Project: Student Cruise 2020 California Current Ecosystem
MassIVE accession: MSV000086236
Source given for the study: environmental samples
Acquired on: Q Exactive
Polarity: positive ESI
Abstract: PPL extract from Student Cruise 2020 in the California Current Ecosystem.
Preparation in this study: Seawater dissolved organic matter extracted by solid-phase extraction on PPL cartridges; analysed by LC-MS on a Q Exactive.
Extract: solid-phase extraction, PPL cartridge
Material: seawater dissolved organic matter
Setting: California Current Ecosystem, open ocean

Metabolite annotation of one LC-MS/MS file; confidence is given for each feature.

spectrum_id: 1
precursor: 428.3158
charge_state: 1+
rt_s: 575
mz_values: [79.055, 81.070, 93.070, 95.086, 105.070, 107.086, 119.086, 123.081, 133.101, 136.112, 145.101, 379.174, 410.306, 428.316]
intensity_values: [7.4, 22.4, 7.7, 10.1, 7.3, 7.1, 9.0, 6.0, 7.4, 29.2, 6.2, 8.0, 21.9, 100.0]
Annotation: The ion is C27H42NO3+. Estimated probability 1.00.
Peak formulas, by exact mass: m/z 79.055 C6H7+; m/z 81.070 C6H9+; m/z 93.070 C7H9+; m/z 95.086 C7H11+; m/z 105.070 C8H9+; m/z 107.086 C8H11+; m/z 119.086 C9H11+; m/z 123.081 C8H11O+; m/z 133.101 C10H13+; m/z 136.112 C9H14N+; m/z 145.101 C11H13+; m/z 410.306 C27H40NO2+ (H2O lost); m/z 428.316 precursor

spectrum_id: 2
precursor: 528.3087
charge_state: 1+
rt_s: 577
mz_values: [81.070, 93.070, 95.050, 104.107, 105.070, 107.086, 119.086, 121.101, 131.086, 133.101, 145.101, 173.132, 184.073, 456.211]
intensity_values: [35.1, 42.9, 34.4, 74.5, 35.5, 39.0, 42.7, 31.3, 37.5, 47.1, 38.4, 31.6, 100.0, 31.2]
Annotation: Level 3: LPC 19:5 | C27H46NO7P | [M+H]+.
Peak formulas, by exact mass: m/z 81.070 C6H9+; m/z 93.070 C7H9+; m/z 95.050 C6H7O+; m/z 104.107 C5H14NO+; m/z 105.070 C8H9+; m/z 107.086 C8H11+; m/z 119.086 C9H11+; m/z 121.101 C9H13+; m/z 131.086 C10H11+; m/z 133.101 C10H13+; m/z 145.101 C11H13+; m/z 173.132 C13H17+; m/z 184.073 C5H15NO4P+

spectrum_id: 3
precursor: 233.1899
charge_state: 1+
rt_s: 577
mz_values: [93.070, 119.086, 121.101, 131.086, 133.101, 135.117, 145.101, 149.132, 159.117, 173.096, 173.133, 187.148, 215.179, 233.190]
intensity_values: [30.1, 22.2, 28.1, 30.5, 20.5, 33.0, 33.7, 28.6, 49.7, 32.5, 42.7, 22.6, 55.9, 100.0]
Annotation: The ion is C16H25O+. Estimated probability 1.00.
Peak formulas, by exact mass: m/z 93.070 C7H9+; m/z 119.086 C9H11+; m/z 121.101 C9H13+; m/z 131.086 C10H11+; m/z 133.101 C10H13+; m/z 135.117 C10H15+ (C6H10O lost); m/z 145.101 C11H13+ (C5H12O lost); m/z 149.132 C11H17+ (C5H8O lost); m/z 159.117 C12H15+ (C4H10O lost); m/z 173.133 C13H17+ (C3H8O lost); m/z 187.148 C14H19+ (C2H6O lost); m/z 215.179 C16H23+ (H2O lost); m/z 233.190 precursor
